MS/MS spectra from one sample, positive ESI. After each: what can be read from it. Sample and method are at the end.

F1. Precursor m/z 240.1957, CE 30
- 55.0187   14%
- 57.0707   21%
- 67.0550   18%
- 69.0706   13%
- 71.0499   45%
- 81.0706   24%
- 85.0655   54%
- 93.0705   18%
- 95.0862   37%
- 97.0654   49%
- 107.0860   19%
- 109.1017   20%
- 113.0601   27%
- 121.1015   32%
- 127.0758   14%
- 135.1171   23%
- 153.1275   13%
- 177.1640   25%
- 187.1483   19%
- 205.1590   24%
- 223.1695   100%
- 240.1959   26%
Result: Composition C14H26NO2+; not identified further. Estimated probability 0.99.

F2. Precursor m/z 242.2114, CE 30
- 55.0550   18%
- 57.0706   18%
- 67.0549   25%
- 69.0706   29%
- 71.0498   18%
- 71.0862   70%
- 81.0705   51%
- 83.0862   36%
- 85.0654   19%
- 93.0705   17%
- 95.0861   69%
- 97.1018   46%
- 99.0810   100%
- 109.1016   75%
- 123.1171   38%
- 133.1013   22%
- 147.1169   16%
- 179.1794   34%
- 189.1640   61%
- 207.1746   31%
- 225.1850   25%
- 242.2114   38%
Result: Composition C14H28NO2+; not identified further. Estimated probability 1.00.

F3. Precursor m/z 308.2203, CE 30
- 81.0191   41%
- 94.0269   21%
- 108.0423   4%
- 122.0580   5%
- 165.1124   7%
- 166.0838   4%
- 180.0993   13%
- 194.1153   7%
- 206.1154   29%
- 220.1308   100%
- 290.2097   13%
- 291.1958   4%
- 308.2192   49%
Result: Unknown.

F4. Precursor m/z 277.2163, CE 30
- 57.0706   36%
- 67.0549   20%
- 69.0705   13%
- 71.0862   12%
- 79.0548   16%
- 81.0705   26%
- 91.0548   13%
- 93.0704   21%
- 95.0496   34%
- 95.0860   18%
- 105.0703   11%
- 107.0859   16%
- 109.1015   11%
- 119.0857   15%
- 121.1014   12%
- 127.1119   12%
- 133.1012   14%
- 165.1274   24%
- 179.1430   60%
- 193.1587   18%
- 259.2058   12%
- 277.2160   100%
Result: Composition C18H29O2+; not identified further. Estimated probability 1.00.

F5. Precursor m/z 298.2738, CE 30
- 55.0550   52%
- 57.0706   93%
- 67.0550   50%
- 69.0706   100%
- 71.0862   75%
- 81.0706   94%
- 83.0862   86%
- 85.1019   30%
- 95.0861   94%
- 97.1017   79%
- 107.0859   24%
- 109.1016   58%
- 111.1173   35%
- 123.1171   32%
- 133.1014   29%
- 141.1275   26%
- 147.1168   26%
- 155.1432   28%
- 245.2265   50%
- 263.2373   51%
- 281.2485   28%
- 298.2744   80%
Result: Composition C18H36NO2+; not identified further. Estimated probability 1.00.

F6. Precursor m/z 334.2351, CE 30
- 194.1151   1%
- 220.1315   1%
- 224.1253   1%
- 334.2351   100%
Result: Composition C18H33NNaO3+; not identified further. Another ion of the same compound would help confirm this. Estimated probability 0.98.

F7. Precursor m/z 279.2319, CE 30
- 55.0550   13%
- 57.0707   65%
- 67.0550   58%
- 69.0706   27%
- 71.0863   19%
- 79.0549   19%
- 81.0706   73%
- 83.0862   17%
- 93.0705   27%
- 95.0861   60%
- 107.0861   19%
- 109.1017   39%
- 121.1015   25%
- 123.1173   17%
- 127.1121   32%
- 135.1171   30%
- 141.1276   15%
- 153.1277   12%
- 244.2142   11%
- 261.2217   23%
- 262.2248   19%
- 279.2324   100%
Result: Composition C18H31O2+; not identified further. Estimated probability 1.00.

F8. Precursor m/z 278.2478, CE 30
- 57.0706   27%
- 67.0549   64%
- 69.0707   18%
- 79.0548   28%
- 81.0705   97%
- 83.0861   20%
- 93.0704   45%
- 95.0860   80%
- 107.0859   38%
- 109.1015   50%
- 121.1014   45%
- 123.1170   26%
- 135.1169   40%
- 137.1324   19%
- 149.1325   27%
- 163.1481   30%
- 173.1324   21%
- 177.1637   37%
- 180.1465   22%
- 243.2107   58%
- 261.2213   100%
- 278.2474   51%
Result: Composition C18H32NO+; not identified further. Estimated probability 0.96.

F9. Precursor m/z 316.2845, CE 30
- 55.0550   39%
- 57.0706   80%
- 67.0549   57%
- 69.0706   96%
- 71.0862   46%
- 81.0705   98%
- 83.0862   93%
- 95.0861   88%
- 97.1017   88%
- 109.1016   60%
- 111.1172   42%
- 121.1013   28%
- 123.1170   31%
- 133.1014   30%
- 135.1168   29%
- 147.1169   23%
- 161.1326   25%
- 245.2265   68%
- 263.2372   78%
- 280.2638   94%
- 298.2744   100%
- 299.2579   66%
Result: Composition C18H38NO3+; not identified further. Estimated probability 1.00.

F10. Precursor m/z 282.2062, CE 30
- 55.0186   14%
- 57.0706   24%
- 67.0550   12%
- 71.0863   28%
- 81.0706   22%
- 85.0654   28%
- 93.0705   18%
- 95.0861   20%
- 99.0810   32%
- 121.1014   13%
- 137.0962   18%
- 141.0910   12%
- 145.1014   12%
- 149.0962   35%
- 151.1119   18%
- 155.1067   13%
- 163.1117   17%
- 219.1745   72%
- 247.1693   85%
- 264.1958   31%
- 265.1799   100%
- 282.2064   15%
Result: Composition C16H28NO3+; not identified further. Estimated probability 0.99.

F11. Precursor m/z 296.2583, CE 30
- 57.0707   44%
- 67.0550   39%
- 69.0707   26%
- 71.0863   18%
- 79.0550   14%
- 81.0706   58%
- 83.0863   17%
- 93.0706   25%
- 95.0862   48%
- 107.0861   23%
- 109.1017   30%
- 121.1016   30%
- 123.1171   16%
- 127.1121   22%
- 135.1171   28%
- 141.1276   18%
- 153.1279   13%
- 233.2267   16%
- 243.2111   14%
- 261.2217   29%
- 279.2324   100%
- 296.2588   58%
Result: Composition C18H34NO2+; not identified further. Estimated probability 1.00.

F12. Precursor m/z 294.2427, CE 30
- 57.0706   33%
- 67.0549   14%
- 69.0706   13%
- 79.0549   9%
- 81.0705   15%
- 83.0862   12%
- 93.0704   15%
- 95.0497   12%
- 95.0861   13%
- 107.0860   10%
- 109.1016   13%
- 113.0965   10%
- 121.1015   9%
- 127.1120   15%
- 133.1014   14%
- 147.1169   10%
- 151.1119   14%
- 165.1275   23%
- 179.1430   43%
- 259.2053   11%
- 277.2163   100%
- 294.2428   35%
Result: Composition C18H32NO2+; not identified further. Estimated probability 1.00.

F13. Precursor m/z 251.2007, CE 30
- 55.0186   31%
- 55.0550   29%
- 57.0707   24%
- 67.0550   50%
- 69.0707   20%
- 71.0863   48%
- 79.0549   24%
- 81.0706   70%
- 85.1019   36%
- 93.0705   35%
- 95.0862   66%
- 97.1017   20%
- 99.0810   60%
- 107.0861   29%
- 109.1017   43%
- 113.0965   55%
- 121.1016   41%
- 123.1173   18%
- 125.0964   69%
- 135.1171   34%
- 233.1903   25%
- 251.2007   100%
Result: Composition C16H27O2+; not identified further. Estimated probability 1.00.

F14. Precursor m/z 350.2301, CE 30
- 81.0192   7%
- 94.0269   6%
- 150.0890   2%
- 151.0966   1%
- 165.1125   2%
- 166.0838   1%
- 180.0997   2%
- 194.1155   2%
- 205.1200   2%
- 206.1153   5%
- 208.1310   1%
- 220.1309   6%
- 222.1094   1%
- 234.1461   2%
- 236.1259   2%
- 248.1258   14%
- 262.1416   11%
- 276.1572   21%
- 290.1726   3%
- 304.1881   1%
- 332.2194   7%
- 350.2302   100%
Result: Ion C18H33NNaO4+, likely [M+Na]+ of C18H33NO4; structure open. Estimated probability 0.98.

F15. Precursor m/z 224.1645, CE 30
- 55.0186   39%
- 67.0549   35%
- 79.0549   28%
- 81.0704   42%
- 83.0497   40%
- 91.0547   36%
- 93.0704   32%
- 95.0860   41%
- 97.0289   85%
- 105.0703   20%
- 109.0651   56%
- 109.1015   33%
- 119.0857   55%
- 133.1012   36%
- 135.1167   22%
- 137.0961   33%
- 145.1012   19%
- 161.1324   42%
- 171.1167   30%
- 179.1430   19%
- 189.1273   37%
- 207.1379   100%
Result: Composition C13H22NO2+; not identified further. Estimated probability 1.00.

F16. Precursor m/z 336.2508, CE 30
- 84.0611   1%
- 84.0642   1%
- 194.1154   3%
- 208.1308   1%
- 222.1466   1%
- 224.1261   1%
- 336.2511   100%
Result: Composition C18H35NNaO3+; not identified further. Estimated probability 0.91.

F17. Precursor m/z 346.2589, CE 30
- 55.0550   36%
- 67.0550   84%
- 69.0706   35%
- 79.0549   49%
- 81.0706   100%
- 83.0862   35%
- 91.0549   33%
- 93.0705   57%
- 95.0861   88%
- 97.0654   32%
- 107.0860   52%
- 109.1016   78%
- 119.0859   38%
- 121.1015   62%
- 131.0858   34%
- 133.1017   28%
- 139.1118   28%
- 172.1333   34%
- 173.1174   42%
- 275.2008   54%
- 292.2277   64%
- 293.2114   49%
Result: Composition C18H36NO5+; not identified further. Estimated probability 1.00.

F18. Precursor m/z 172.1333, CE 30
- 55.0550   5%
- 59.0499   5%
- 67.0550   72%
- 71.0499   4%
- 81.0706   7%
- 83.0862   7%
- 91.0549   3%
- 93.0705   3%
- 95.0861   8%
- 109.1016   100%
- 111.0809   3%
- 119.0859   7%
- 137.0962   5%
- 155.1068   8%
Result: Composition C9H18NO2+; not identified further. Estimated probability 1.00.

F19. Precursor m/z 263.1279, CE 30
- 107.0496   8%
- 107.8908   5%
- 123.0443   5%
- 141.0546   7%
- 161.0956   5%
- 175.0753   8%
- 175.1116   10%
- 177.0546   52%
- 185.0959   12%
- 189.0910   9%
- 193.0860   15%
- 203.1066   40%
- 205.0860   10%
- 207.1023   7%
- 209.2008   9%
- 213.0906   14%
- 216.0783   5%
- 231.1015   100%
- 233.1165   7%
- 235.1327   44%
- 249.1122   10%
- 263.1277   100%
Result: Composition C15H19O4+; not identified further. Estimated probability 0.99.

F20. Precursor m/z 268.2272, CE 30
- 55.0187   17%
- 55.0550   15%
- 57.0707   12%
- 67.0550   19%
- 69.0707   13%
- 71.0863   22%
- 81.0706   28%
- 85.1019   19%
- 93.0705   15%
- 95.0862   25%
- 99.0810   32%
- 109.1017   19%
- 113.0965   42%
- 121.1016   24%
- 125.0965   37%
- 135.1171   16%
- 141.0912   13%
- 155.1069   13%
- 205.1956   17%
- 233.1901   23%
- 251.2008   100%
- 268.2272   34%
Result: Composition C16H30NO2+; not identified further. Estimated probability 0.99.

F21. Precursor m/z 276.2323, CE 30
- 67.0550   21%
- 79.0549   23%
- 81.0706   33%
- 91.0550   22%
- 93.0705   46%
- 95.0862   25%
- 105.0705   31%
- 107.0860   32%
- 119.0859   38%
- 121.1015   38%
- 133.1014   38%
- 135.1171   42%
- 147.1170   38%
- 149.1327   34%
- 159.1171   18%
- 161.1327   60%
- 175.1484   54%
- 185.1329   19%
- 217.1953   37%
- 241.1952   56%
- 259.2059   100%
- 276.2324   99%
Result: Composition C18H30NO+; not identified further. Estimated probability 0.98.

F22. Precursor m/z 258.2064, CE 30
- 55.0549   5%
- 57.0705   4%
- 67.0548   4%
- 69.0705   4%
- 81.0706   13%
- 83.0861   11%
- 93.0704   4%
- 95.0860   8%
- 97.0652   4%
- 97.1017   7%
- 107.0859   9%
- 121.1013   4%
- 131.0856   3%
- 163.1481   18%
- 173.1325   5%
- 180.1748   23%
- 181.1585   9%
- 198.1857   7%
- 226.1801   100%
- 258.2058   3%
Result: Ion C14H28NO3+, likely [M+H]+ of C14H27NO3; structure open. Estimated probability 0.97.
Possible structures for C14H27NO3 [M+H]+ (probability): COC(=O)CCCCCCCCCCCC(N)=O (in silico) (0.09); 14-amino-14-oxotetradecanoic acid, NC(=O)CCCCCCCCCCCCC(=O)O (in silico) (0.03); not listed (0.88)

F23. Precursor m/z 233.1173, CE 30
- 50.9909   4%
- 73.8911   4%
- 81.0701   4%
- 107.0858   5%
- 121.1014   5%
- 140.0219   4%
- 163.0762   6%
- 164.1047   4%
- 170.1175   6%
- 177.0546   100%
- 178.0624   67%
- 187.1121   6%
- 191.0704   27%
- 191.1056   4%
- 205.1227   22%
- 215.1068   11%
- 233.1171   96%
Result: Composition C14H17O3+; not identified further. Estimated probability 1.00.

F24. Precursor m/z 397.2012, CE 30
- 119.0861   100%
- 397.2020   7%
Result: Composition C24H29O5+; not identified further. Estimated probability 0.96.

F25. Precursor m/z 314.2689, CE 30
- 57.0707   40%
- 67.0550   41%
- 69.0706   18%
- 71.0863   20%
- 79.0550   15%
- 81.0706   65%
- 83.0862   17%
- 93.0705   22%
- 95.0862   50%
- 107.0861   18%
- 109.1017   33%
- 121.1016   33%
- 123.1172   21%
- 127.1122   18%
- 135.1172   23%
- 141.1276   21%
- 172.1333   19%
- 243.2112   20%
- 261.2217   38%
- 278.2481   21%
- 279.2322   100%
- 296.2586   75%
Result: Composition C18H36NO3+; not identified further. Estimated probability 1.00.
